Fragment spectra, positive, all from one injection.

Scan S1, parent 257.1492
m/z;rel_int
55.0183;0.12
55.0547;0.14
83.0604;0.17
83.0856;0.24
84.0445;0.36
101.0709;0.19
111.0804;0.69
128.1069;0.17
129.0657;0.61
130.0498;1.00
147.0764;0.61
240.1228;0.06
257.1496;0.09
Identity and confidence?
C12H21N2O4+; most likely C12H20N2O4 as [M+H]+. No structure assigned. Likely class: Carboxylic acids and derivatives. Observed at 2.6 min.
Fragment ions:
  m/z 257.1496 C12H21N2O4+ (precursor)
  m/z 240.1228 C12H18NO4+ (loss of NH3)
  m/z 147.0764 C5H11N2O3+
  m/z 130.0498 C5H8NO3+
  m/z 129.0657 C5H9N2O2+
  m/z 128.1069 C7H14NO+
  m/z 111.0804 C7H11O+
  m/z 101.0709 C4H9N2O+
  m/z 84.0445 C4H6NO+
  m/z 83.0856 C6H11+
  m/z 83.0604 C4H7N2+
  m/z 55.0547 C4H7+
  m/z 55.0183 C3H3O+
Ranked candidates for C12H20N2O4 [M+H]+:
  0.17 N(2)-[(2E)-3-methylhex-2-enoyl]-glutamine, CCCC(C)=CC(=O)NC(CCC(N)=O)C(=O)O
  0.06 5-amino-2-(hept-2-enoylamino)-5-oxopentanoic acid, CCCCC=CC(=O)NC(CCC(N)=O)C(=O)O (in silico)
  0.77 not listed

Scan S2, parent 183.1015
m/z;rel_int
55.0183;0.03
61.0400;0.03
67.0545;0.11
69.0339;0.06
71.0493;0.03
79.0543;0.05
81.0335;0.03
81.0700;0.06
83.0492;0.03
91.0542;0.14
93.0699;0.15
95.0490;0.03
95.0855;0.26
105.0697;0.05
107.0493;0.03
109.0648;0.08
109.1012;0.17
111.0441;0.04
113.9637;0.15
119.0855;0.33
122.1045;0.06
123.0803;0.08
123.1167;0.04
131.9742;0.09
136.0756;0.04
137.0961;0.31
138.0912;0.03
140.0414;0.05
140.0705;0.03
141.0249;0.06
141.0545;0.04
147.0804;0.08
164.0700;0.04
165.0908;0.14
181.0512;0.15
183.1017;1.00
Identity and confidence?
The ion is C10H15O3+. Observed at 2.7 min.
Fragment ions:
  m/z 183.1017 C10H15O3+ (precursor)
  m/z 165.0908 C10H13O2+ (loss of H2O)
  m/z 147.0804 C10H11O+ (loss of 2 H2O)
  m/z 141.0545 C7H9O3+ (loss of C3H6)
  m/z 137.0961 C9H13O+ (loss of CH2O2)
  m/z 123.0803 C8H11O+ (loss of C2H4O2)
  m/z 119.0855 C9H11+ (loss of CH2O2 + H2O)
  m/z 111.0441 C6H7O2+ (loss of C4H8O)
  m/z 109.1012 C8H13+ (loss of C2H2O3)
  m/z 109.0648 C7H9O+ (loss of C3H6O2)
  m/z 107.0493 C7H7O+ (loss of C3H8O2)
  m/z 105.0697 C8H9+ (loss of C2H6O3)
  m/z 95.0855 C7H11+ (loss of C3H4O3)
  m/z 95.0490 C6H7O+ (loss of C4H8O2)
  m/z 93.0699 C7H9+ (loss of C3H6O3)
  m/z 91.0542 C7H7+ (loss of C3H8O3)
  m/z 83.0492 C5H7O+
  m/z 81.0700 C6H9+
  m/z 81.0335 C5H5O+
  m/z 79.0543 C6H7+
  m/z 71.0493 C4H7O+
  m/z 69.0339 C4H5O+
  m/z 67.0545 C5H7+
  m/z 55.0183 C3H3O+

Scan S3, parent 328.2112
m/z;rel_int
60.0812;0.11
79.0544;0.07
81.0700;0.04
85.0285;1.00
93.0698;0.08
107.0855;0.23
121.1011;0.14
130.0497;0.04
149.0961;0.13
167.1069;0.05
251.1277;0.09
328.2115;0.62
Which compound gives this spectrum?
Level 3: CAR 10:2;O | C17H29NO5 | [M+H]+. Observed at 2.6 min.
Fragment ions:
  m/z 328.2115 C17H30NO5+ (precursor)
  m/z 251.1277 C14H19O4+ (loss of C3H11NO)
  m/z 167.1069 C10H15O2+
  m/z 149.0961 C10H13O+
  m/z 130.0497 C5H8NO3+
  m/z 121.1011 C9H13+
  m/z 107.0855 C8H11+
  m/z 93.0698 C7H9+
  m/z 85.0285 C4H5O2+
  m/z 81.0700 C6H9+
  m/z 79.0544 C6H7+
  m/z 60.0812 C3H10N+

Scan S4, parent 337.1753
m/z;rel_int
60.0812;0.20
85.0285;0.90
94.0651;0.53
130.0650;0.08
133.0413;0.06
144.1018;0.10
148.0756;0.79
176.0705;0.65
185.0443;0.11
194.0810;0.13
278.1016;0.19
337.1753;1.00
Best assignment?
C17H25N2O5+; most likely C17H24N2O5 as [M+H]+. No structure assigned. Observed at 2.6 min.
Fragment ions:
  m/z 337.1753 C17H25N2O5+ (precursor)
  m/z 278.1016 C14H16NO5+ (loss of C3H9N)
  m/z 194.0810 C10H12NO3+
  m/z 185.0443 C8H9O5+
  m/z 176.0705 C10H10NO2+
  m/z 148.0756 C9H10NO+
  m/z 144.1018 C7H14NO2+
  m/z 130.0650 C9H8N+
  m/z 94.0651 C6H8N+
  m/z 85.0285 C4H5O2+
  m/z 60.0812 C3H10N+
Ranked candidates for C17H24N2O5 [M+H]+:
  0.22 C[N+](C)(C)CC(CC(=O)[O-])OC(=O)CCC(=O)Nc1ccccc1 (in silico)
  0.78 not listed

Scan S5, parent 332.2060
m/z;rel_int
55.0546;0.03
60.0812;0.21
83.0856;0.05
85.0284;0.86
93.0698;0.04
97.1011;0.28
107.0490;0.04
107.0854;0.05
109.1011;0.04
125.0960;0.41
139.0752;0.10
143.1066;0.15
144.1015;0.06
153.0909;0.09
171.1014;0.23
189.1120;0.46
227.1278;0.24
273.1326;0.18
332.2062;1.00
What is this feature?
CAR 9:1;O2, C16H29NO6, [M+H]+; acylcarnitine by its class-specific fragments. The places of the oxygens and of any double bond are not determined. Observed at 2.7 min.
Fragment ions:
  m/z 332.2062 C16H30NO6+ (precursor)
  m/z 273.1326 C13H21O6+ (loss of C3H9N)
  m/z 227.1278 C12H19O4+
  m/z 189.1120 C9H17O4+
  m/z 171.1014 C9H15O3+
  m/z 153.0909 C9H13O2+
  m/z 144.1015 C7H14NO2+
  m/z 143.1066 C8H15O2+
  m/z 139.0752 C8H11O2+
  m/z 125.0960 C8H13O+
  m/z 109.1011 C8H13+
  m/z 107.0854 C8H11+
  m/z 107.0490 C7H7O+
  m/z 97.1011 C7H13+
  m/z 93.0698 C7H9+
  m/z 85.0284 C4H5O2+
  m/z 83.0856 C6H11+
  m/z 60.0812 C3H10N+
  m/z 55.0546 C4H7+

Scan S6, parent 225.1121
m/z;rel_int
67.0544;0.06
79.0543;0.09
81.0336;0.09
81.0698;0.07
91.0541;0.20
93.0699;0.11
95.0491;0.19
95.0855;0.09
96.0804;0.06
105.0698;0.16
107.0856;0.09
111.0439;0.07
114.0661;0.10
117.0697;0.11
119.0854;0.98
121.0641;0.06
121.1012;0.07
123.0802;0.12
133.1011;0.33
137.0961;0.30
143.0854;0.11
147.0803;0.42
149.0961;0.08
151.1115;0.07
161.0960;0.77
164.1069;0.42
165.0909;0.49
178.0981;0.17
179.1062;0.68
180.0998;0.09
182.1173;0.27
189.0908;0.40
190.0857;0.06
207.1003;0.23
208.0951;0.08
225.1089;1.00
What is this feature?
No confident match or formula. Observed at 2.7 min.

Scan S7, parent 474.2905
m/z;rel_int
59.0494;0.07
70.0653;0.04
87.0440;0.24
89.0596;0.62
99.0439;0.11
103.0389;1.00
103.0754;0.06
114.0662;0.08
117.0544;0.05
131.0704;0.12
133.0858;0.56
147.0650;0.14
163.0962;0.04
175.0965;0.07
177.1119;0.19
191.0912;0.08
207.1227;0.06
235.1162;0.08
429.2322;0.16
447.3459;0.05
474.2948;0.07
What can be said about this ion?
C20H44NO11+; most likely C20H40O11 as [M+NH4]+. No structure assigned. Observed at 2.6 min.
Fragment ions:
  m/z 474.2948 C20H44NO11+ (precursor)
  m/z 429.2322 C18H37O11+ (loss of C2H7N)
  m/z 207.1227 C9H19O5+
  m/z 191.0912 C8H15O5+
  m/z 177.1119 C8H17O4+
  m/z 175.0965 C8H15O4+
  m/z 163.0962 C7H15O4+
  m/z 147.0650 C6H11O4+
  m/z 133.0858 C6H13O3+
  m/z 131.0704 C6H11O3+
  m/z 117.0544 C5H9O3+
  m/z 103.0754 C5H11O2+
  m/z 103.0389 C4H7O3+
  m/z 99.0439 C5H7O2+
  m/z 89.0596 C4H9O2+
  m/z 87.0440 C4H7O2+
  m/z 59.0494 C3H7O+
Ranked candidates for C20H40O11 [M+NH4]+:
  0.19 CCOC(=O)COCCOCCOCCOCCOCCOCCOCCOCCO (in silico)
  0.81 not listed

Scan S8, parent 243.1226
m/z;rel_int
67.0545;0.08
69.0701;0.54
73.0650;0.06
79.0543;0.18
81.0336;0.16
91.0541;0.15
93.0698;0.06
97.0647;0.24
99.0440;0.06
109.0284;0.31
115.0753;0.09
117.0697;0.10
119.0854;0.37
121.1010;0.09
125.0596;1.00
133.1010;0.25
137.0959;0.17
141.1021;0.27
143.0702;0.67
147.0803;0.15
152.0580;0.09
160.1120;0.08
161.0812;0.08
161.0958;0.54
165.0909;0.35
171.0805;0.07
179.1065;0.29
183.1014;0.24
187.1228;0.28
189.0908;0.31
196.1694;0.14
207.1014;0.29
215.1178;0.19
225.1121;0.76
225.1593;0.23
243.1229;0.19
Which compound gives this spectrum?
The ion is C12H19O5+. Observed at 2.6 min.
Fragment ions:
  m/z 243.1229 C12H19O5+ (precursor)
  m/z 225.1121 C12H17O4+ (loss of H2O)
  m/z 207.1014 C12H15O3+ (loss of 2 H2O)
  m/z 189.0908 C12H13O2+ (loss of 3 H2O)
  m/z 183.1014 C10H15O3+ (loss of C2H4O2)
  m/z 179.1065 C11H15O2+ (loss of CH2O2 + H2O)
  m/z 171.0805 C12H11O+ (loss of H8O4)
  m/z 165.0909 C10H13O2+ (loss of C2H6O3)
  m/z 161.0958 C11H13O+ (loss of CH6O4)
  m/z 161.0812 C7H13O4+ (loss of C5H6O)
  m/z 147.0803 C10H11O+ (loss of C2H8O4)
  m/z 143.0702 C7H11O3+
  m/z 137.0959 C9H13O+
  m/z 133.1010 C10H13+
  m/z 125.0596 C7H9O2+
  m/z 121.1010 C9H13+
  m/z 119.0854 C9H11+
  m/z 117.0697 C9H9+
  m/z 115.0753 C6H11O2+
  m/z 109.0284 C6H5O2+
  m/z 99.0440 C5H7O2+
  m/z 97.0647 C6H9O+
  m/z 93.0698 C7H9+
  m/z 91.0541 C7H7+
  m/z 81.0336 C5H5O+
  m/z 79.0543 C6H7+
  m/z 73.0650 C4H9O+
  m/z 69.0701 C5H9+
  m/z 67.0545 C5H7+

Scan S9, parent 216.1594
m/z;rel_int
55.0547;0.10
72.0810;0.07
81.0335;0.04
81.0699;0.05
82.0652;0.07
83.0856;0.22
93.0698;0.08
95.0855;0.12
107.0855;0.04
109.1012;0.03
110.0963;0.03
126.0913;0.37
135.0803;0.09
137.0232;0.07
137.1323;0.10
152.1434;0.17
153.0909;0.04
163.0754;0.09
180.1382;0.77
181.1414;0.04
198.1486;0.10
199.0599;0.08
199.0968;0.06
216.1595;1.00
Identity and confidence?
The ion is C11H22NO3+. Observed at 2.6 min.
Fragment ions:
  m/z 216.1595 C11H22NO3+ (precursor)
  m/z 198.1486 C11H20NO2+ (loss of H2O)
  m/z 180.1382 C11H18NO+ (loss of 2 H2O)
  m/z 153.0909 C9H13O2+ (loss of C2H9NO)
  m/z 152.1434 C10H18N+ (loss of CH2O2 + H2O)
  m/z 137.1323 C10H17+ (loss of CH5NO3)
  m/z 135.0803 C9H11O+ (loss of C2H11NO2)
  m/z 126.0913 C7H12NO+ (loss of C4H10O2)
  m/z 110.0963 C7H12N+
  m/z 109.1012 C8H13+
  m/z 107.0855 C8H11+
  m/z 95.0855 C7H11+
  m/z 93.0698 C7H9+
  m/z 83.0856 C6H11+
  m/z 82.0652 C5H8N+
  m/z 81.0699 C6H9+
  m/z 81.0335 C5H5O+
  m/z 72.0810 C4H10N+
  m/z 55.0547 C4H7+

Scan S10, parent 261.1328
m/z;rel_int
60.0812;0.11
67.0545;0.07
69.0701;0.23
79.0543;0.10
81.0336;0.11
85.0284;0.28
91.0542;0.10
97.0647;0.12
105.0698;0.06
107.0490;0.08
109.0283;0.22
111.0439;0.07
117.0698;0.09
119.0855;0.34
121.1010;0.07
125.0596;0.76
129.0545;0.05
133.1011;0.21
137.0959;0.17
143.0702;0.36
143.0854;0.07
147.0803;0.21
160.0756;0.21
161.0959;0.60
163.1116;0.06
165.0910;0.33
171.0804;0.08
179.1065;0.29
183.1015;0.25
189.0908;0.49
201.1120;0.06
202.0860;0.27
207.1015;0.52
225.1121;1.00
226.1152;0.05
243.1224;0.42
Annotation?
C12H21O6+; most likely C12H20O6 as [M+H]+. No structure assigned. Observed at 2.6 min.
Fragment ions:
  m/z 243.1224 C12H19O5+ (loss of H2O)
  m/z 225.1121 C12H17O4+ (loss of 2 H2O)
  m/z 207.1015 C12H15O3+ (loss of 3 H2O)
  m/z 201.1120 C10H17O4+ (loss of C2H4O2)
  m/z 189.0908 C12H13O2+ (loss of H8O4)
  m/z 183.1015 C10H15O3+ (loss of C2H6O3)
  m/z 179.1065 C11H15O2+ (loss of CH6O4)
  m/z 171.0804 C12H11O+ (loss of H10O5)
  m/z 165.0910 C10H13O2+ (loss of C2H8O4)
  m/z 163.1116 C11H15O+ (loss of CH6O5)
  m/z 161.0959 C11H13O+
  m/z 147.0803 C10H11O+
  m/z 143.0854 C11H11+
  m/z 143.0702 C7H11O3+
  m/z 137.0959 C9H13O+
  m/z 133.1011 C10H13+
  m/z 129.0545 C6H9O3+
  m/z 125.0596 C7H9O2+
  m/z 121.1010 C9H13+
  m/z 119.0855 C9H11+
  m/z 117.0698 C9H9+
  m/z 111.0439 C6H7O2+
  m/z 109.0283 C6H5O2+
  m/z 107.0490 C7H7O+
  m/z 105.0698 C8H9+
  m/z 97.0647 C6H9O+
  m/z 91.0542 C7H7+
  m/z 85.0284 C4H5O2+
  m/z 81.0336 C5H5O+
  m/z 79.0543 C6H7+
  m/z 69.0701 C5H9+
  m/z 67.0545 C5H7+

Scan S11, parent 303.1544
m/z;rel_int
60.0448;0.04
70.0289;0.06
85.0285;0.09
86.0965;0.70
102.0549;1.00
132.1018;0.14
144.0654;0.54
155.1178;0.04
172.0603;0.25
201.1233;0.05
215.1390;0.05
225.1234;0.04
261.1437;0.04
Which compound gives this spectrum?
C13H23N2O6+; most likely C13H22N2O6 as [M+H]+. No structure assigned. Likely class: Carboxylic acids and derivatives. Observed at 2.7 min.
Fragment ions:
  m/z 261.1437 C11H21N2O5+ (loss of C2H2O)
  m/z 225.1234 C11H17N2O3+ (loss of C2H6O3)
  m/z 215.1390 C10H19N2O3+ (loss of C3H4O3)
  m/z 201.1233 C9H17N2O3+
  m/z 172.0603 C7H10NO4+
  m/z 155.1178 C8H15N2O+
  m/z 144.0654 C6H10NO3+
  m/z 132.1018 C6H14NO2+
  m/z 102.0549 C4H8NO2+
  m/z 86.0965 C5H12N+
  m/z 85.0285 C4H5O2+
  m/z 70.0289 C3H4NO+
  m/z 60.0448 C2H6NO+

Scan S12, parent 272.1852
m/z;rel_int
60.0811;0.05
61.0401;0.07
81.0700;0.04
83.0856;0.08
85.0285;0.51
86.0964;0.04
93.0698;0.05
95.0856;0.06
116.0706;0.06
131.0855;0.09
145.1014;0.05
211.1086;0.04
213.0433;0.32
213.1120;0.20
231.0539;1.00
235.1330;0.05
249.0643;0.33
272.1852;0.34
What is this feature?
Lipid: CAR 7:1 (C14H25NO4, [M+H]+). Observed at 2.6 min.
Fragment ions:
  m/z 272.1852 C14H26NO4+ (precursor)
  m/z 213.1120 C11H17O4+ (loss of C3H9N)
  m/z 145.1014 C11H13+
  m/z 131.0855 C10H11+
  m/z 116.0706 C5H10NO2+
  m/z 95.0856 C7H11+
  m/z 93.0698 C7H9+
  m/z 86.0964 C5H12N+
  m/z 85.0285 C4H5O2+
  m/z 83.0856 C6H11+
  m/z 81.0700 C6H9+
  m/z 60.0811 C3H10N+

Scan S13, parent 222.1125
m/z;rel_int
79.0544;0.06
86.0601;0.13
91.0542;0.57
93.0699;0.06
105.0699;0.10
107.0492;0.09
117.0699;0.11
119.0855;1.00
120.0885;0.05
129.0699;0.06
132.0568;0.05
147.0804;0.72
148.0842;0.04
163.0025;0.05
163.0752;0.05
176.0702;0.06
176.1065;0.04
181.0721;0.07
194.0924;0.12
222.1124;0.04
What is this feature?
The ion is C12H16NO3+. Likely class: Carboxylic acids and derivatives. Observed at 2.6 min.
Fragment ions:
  m/z 222.1124 C12H16NO3+ (precursor)
  m/z 176.1065 C11H14NO+ (loss of CH2O2)
  m/z 176.0702 C10H10NO2+ (loss of C2H6O)
  m/z 163.0752 C10H11O2+ (loss of C2H5NO)
  m/z 147.0804 C10H11O+ (loss of C2H5NO2)
  m/z 129.0699 C10H9+ (loss of C2H7NO3)
  m/z 119.0855 C9H11+
  m/z 117.0699 C9H9+
  m/z 107.0492 C7H7O+
  m/z 105.0699 C8H9+
  m/z 93.0699 C7H9+
  m/z 91.0542 C7H7+
  m/z 86.0601 C4H8NO+
  m/z 79.0544 C6H7+

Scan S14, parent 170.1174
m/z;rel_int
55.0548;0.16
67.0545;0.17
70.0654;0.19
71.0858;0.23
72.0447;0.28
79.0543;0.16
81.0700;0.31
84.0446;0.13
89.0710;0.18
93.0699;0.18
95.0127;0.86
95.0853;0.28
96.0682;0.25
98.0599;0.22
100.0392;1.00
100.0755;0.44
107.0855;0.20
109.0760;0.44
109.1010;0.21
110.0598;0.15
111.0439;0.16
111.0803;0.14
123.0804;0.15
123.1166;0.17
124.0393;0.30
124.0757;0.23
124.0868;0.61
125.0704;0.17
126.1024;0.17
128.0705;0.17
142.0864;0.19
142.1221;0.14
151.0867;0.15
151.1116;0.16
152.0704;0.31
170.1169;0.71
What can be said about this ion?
The ion is C9H16NO2+. Observed at 2.6 min.
Fragment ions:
  m/z 170.1169 C9H16NO2+ (precursor)
  m/z 142.1221 C8H16NO+ (loss of CO)
  m/z 142.0864 C7H12NO2+ (loss of C2H4)
  m/z 128.0705 C6H10NO2+ (loss of C3H6)
  m/z 124.0757 C7H10NO+ (loss of C2H6O)
  m/z 123.0804 C8H11O+ (loss of CH5NO)
  m/z 111.0803 C7H11O+ (loss of C2H5NO)
  m/z 111.0439 C6H7O2+ (loss of C3H9N)
  m/z 110.0598 C6H8NO+ (loss of C3H8O)
  m/z 109.1010 C8H13+ (loss of CH3NO2)
  m/z 107.0855 C8H11+ (loss of CH5NO2)
  m/z 100.0755 C5H10NO+ (loss of C4H6O)
  m/z 100.0392 C4H6NO2+ (loss of C5H10)
  m/z 98.0599 C5H8NO+ (loss of C4H8O)
  m/z 95.0853 C7H11+ (loss of C2H5NO2)
  m/z 93.0699 C7H9+ (loss of C2H7NO2)
  m/z 84.0446 C4H6NO+ (loss of C5H10O)
  m/z 81.0700 C6H9+ (loss of C3H7NO2)
  m/z 79.0543 C6H7+ (loss of C3H9NO2)
  m/z 72.0447 C3H6NO+ (loss of C6H10O)
  m/z 71.0858 C5H11+ (loss of C4H5NO2)
  m/z 70.0654 C4H8N+
  m/z 67.0545 C5H7+
  m/z 55.0548 C4H7+

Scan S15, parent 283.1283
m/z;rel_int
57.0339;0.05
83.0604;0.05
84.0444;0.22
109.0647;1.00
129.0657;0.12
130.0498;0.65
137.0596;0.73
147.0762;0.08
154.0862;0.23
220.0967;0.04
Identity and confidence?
Level 3: related to the [M+H]+ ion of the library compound, CC=CC=CC(=O)NC(CCC(N)=O)C(=O)O, with +C2H2O (+42.0106 Da). (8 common, 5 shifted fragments) Formula C13H18N2O5, [M+H]+. The link is tentative. Observed at 2.6 min.
Fragment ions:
  m/z 154.0862 C8H12NO2+
  m/z 147.0762 C5H11N2O3+
  m/z 137.0596 C8H9O2+
  m/z 130.0498 C5H8NO3+
  m/z 129.0657 C5H9N2O2+
  m/z 109.0647 C7H9O+
  m/z 84.0444 C4H6NO+
  m/z 83.0604 C4H7N2+
  m/z 57.0339 C3H5O+

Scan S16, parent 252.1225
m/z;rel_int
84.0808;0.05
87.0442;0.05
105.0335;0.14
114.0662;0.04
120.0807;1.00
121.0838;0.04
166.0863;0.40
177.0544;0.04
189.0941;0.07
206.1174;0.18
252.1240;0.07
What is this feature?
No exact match. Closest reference: 3-hydroxypentanoyl phenylalanine, CCC(O)CC(=O)NC(Cc1ccccc1)C(=O)O ([M+H]+ 266.1387), shifted by -14.0157 (-CH2). (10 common, 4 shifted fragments) Ion C13H18NO4+, neutral C13H17NO4. Suggests one CH2 fewer (demethylated form or lower homolog). Treat the relationship as a lead only. Observed at 2.6 min.
Fragment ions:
  m/z 252.1240 C13H18NO4+ (precursor)
  m/z 206.1174 C12H16NO2+ (loss of CH2O2)
  m/z 166.0863 C9H12NO2+ (loss of C4H6O2)
  m/z 120.0807 C8H10N+
  m/z 87.0442 C4H7O2+

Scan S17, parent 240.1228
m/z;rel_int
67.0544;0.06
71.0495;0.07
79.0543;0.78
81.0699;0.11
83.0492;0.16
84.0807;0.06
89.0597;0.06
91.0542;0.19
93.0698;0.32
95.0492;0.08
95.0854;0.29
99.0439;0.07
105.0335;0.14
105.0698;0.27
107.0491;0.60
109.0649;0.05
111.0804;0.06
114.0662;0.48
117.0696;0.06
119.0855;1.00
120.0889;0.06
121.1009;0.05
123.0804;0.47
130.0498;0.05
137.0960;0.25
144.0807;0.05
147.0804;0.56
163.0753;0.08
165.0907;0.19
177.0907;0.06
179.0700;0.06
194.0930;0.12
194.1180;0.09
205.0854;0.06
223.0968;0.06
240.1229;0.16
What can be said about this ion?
The ion is C12H18NO4+. Likely class: Carboxylic acids and derivatives. Observed at 2.6 min.
Fragment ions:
  m/z 240.1229 C12H18NO4+ (precursor)
  m/z 223.0968 C12H15O4+ (loss of NH3)
  m/z 205.0854 C12H13O3+ (loss of H2O + NH3)
  m/z 194.1180 C11H16NO2+ (loss of CH2O2)
  m/z 194.0930 C11H14O3+•
  m/z 179.0700 C10H11O3+ (loss of C2H7NO)
  m/z 177.0907 C11H13O2+ (loss of CH5NO2)
  m/z 165.0907 C10H13O2+ (loss of C2H5NO2)
  m/z 163.0753 C10H11O2+ (loss of C2H7NO2)
  m/z 147.0804 C10H11O+ (loss of C2H7NO3)
  m/z 144.0807 C10H10N+ (loss of C2H8O4)
  m/z 137.0960 C9H13O+
  m/z 130.0498 C5H8NO3+
  m/z 123.0804 C8H11O+
  m/z 121.1009 C9H13+
  m/z 119.0855 C9H11+
  m/z 117.0696 C9H9+
  m/z 111.0804 C7H11O+
  m/z 109.0649 C7H9O+
  m/z 107.0491 C7H7O+
  m/z 105.0698 C8H9+
  m/z 105.0335 C7H5O+
  m/z 99.0439 C5H7O2+
  m/z 95.0854 C7H11+
  m/z 95.0492 C6H7O+
  m/z 93.0698 C7H9+
  m/z 91.0542 C7H7+
  m/z 89.0597 C4H9O2+
  m/z 84.0807 C5H10N+
  m/z 83.0492 C5H7O+
  m/z 81.0699 C6H9+
  m/z 79.0543 C6H7+
  m/z 71.0495 C4H7O+
  m/z 67.0544 C5H7+

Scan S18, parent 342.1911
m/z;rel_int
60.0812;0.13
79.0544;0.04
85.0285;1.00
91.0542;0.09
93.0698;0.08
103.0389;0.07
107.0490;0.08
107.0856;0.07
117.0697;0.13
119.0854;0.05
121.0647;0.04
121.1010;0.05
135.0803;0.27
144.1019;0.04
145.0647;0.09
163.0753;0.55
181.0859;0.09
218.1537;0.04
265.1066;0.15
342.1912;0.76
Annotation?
acylcarnitine; CAR 10:3;O2; C17H27NO6; [M+H]+. Observed at 2.7 min.
Fragment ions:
  m/z 342.1912 C17H28NO6+ (precursor)
  m/z 265.1066 C14H17O5+ (loss of C3H11NO)
  m/z 218.1537 C14H20NO+
  m/z 181.0859 C10H13O3+
  m/z 163.0753 C10H11O2+
  m/z 145.0647 C10H9O+
  m/z 144.1019 C7H14NO2+
  m/z 135.0803 C9H11O+
  m/z 121.1010 C9H13+
  m/z 121.0647 C8H9O+
  m/z 119.0854 C9H11+
  m/z 117.0697 C9H9+
  m/z 107.0856 C8H11+
  m/z 107.0490 C7H7O+
  m/z 103.0389 C4H7O3+
  m/z 93.0698 C7H9+
  m/z 91.0542 C7H7+
  m/z 85.0285 C4H5O2+
  m/z 79.0544 C6H7+
  m/z 60.0812 C3H10N+

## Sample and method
Organism: Homo sapiens
MS platform: Q Exactive
Sample: clinical group: no diabetes, overweight; method: C18 RP-UHPLC, positive mode, Q Exactive; material: urine
Project: IIN - Seed Urine Data
